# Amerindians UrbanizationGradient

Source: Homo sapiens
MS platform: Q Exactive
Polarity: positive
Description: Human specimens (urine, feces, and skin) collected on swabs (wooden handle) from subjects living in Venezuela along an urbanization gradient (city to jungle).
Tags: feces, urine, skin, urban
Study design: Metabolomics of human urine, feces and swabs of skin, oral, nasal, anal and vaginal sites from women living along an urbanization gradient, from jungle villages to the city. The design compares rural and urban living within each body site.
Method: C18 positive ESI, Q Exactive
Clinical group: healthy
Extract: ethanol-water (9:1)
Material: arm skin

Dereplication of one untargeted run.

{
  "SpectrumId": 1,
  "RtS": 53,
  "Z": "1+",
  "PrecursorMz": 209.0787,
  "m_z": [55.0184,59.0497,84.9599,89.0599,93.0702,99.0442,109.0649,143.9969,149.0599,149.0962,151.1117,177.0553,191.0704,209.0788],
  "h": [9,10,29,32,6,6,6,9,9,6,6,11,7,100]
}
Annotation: Ion C9H14NaO4+, likely [M+Na]+ of C9H14O4; structure open. Another ion of the same compound would help confirm this. (p = 0.91).
Fragment ions: 209.0788 C9H14NaO4+ precursor; 149.0599 C9H9O2+ loss of H5NaO2; 109.0649 C7H9O+; 99.0442 C5H7O2+; 93.0702 C7H9+; 89.0599 C4H9O2+; 59.0497 C3H7O+; 55.0184 C3H3O+

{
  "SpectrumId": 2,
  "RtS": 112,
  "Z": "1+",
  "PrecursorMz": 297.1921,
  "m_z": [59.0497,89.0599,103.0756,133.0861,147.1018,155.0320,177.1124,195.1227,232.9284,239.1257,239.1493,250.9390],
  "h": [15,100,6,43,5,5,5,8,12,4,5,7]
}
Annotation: Composition C13H29O7+; not identified further. Class: Organooxygen compounds. (p = 1.00).
Fragment ions: 239.1493 C10H23O6+ loss of C3H6O; 195.1227 C8H19O5+; 177.1124 C8H17O4+; 147.1018 C7H15O3+; 133.0861 C6H13O3+; 103.0756 C5H11O2+; 89.0599 C4H9O2+; 59.0497 C3H7O+

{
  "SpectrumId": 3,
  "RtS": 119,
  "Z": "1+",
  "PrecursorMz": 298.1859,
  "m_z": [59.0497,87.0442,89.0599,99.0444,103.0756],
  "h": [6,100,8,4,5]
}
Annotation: Ion C12H28NO7+, likely [M+NH4]+ of C12H24O7; structure open. (p = 0.96).
Fragment ions: 103.0756 C5H11O2+; 99.0444 C5H7O2+; 89.0599 C4H9O2+; 87.0442 C4H7O2+; 59.0497 C3H7O+

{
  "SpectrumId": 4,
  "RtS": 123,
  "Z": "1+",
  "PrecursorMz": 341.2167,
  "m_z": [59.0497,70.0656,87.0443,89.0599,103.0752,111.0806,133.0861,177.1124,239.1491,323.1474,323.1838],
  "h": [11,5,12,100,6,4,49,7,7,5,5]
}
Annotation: Composition C15H33O8+; not identified further. (p = 0.99).
Fragment ions: 239.1491 C10H23O6+; 177.1124 C8H17O4+; 133.0861 C6H13O3+; 111.0806 C7H11O+; 103.0752 C5H11O2+; 89.0599 C4H9O2+; 87.0443 C4H7O2+; 59.0497 C3H7O+

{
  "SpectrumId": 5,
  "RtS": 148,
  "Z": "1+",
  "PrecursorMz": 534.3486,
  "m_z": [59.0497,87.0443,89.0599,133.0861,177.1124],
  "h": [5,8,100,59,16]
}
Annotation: Ion C23H52NO12+, likely [M+NH4]+ of C23H48O12; structure open. Class: Organooxygen compounds. (p = 0.99).
Fragment ions: 177.1124 C8H17O4+; 133.0861 C6H13O3+; 89.0599 C4H9O2+; 87.0443 C4H7O2+; 59.0497 C3H7O+
Ranked candidates for C23H48O12 [M+NH4]+: CC(O)COCCOCCOCCOCCOCCOCCOCCOCCOCCOCCO, p=0.30; COCCOCCOCCOCCOCCOCCOCCOCCOCCOCCOCCO, p=0.28; OCCCOCCOCCOCCOCCOCCOCCOCCOCCOCCOCCO, p=0.12; CC(CO)OCCOCCOCCOCCOCCOCCOCCOCCOCCOCCO (in silico), p=0.03; something else, p=0.27

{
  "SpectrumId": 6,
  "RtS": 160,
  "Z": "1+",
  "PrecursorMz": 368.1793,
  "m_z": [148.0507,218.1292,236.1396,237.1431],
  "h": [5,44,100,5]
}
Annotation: Ion C17H26N3O6+, likely [M+H]+ of C17H25N3O6; structure open. (p = 0.93).
Fragment ions: 236.1396 C12H18N3O2+; 218.1292 C12H16N3O+; 148.0507 C7H6N3O+
Ranked candidates for C17H25N3O6 [M+H]+: CCCCCC(O)c1cnc2ccn(C3OC(CO)C(O)C3O)c(=O)n12 (in silico), p=0.15; something else, p=0.85

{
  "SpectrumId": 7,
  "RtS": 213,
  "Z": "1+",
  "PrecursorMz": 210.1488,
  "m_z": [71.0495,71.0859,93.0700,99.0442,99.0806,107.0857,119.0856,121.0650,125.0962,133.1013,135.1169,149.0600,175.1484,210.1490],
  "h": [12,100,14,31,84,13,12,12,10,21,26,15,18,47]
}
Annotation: Composition C12H20NO2+; not identified further. (p = 0.94).
Fragment ions: 210.1490 C12H20NO2+ precursor; 135.1169 C10H15+ loss of C2H5NO2; 133.1013 C10H13+ loss of C2H7NO2; 121.0650 C8H9O+ loss of C4H11NO; 119.0856 C9H11+ loss of C3H9NO2; 107.0857 C8H11+; 99.0806 C6H11O+; 99.0442 C5H7O2+; 93.0700 C7H9+; 71.0859 C5H11+; 71.0495 C4H7O+

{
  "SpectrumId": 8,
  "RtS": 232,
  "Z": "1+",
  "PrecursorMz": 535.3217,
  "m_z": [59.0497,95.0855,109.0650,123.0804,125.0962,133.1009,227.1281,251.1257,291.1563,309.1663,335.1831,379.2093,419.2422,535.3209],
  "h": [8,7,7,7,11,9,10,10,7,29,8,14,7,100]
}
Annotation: Composition C25H47N2O10+; not identified further. Another ion of the same compound would help confirm this. (p = 0.94).
Fragment ions: 535.3209 C25H47N2O10+ precursor; 419.2422 C24H35O6+; 379.2093 C16H31N2O8+; 335.1831 C14H27N2O7+; 309.1663 C12H25N2O7+; 291.1563 C12H23N2O6+; 227.1281 C12H19O4+; 133.1009 C10H13+; 109.0650 C7H9O+; 95.0855 C7H11+; 59.0497 C3H7O+

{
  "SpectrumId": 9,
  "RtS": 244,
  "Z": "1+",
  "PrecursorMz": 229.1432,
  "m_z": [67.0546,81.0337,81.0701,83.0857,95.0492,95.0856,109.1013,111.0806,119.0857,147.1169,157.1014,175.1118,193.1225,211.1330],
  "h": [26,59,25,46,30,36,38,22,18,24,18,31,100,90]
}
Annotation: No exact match. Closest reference: Dodecanedioic acid, O=C(O)CCCCCCCCCCC(=O)O ([M+H]+ 231.1591), shifted by -2.0157 (-H2). That gives C12H20O4 ([M+H]+). The link is tentative.
Fragment ions: 211.1330 C12H19O3+ loss of H2O; 193.1225 C12H17O2+ loss of 2 H2O; 175.1118 C12H15O+ loss of 3 H2O; 157.1014 C12H13+ loss of H8O4; 147.1169 C11H15+ loss of CH6O4; 119.0857 C9H11+; 111.0806 C7H11O+; 109.1013 C8H13+; 95.0856 C7H11+; 95.0492 C6H7O+; 83.0857 C6H11+; 81.0701 C6H9+; 81.0337 C5H5O+; 67.0546 C5H7+

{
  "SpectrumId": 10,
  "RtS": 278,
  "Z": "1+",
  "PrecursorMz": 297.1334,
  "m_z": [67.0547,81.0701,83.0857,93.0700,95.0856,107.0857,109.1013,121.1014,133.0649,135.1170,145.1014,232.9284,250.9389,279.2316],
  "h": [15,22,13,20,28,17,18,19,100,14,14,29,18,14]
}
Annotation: Composition C15H21O6+; not identified further. (p = 0.99).
Fragment ions: 145.1014 C11H13+; 135.1170 C10H15+; 133.0649 C9H9O+; 109.1013 C8H13+; 107.0857 C8H11+; 95.0856 C7H11+; 93.0700 C7H9+; 83.0857 C6H11+; 81.0701 C6H9+; 67.0547 C5H7+

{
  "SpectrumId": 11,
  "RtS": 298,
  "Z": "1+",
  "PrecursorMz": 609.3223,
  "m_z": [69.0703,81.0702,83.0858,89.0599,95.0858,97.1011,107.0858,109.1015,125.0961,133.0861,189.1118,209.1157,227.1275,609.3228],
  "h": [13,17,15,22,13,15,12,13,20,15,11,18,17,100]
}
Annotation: Ion C30H50NaO11+, likely [M+Na]+ of C30H50O11; structure open. Class: Glycerolipids. Another ion of the same compound would help confirm this. (p = 0.90).
Fragment ions: 609.3228 C30H50NaO11+ precursor; 227.1275 C12H19O4+; 209.1157 C10H18NaO3+; 189.1118 C9H17O4+; 133.0861 C6H13O3+; 109.1015 C8H13+; 107.0858 C8H11+; 97.1011 C7H13+; 95.0858 C7H11+; 89.0599 C4H9O2+; 83.0858 C6H11+; 81.0702 C6H9+; 69.0703 C5H9+

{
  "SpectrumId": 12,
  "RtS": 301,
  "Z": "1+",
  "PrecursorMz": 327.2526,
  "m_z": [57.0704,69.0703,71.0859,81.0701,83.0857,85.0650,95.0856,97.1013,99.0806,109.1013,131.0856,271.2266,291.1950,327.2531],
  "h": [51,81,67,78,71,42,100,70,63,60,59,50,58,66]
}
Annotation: Level 3: related to FA 18:1, with +CO2 (+43.9898 Da). Formula C19H34O4, [M+H]+. The scaffold is a hypothesis.
Fragment ions: 327.2531 C19H35O4+ precursor; 109.1013 C8H13+; 99.0806 C6H11O+; 97.1013 C7H13+; 95.0856 C7H11+; 85.0650 C5H9O+; 83.0857 C6H11+; 81.0701 C6H9+; 71.0859 C5H11+; 69.0703 C5H9+; 57.0704 C4H9+
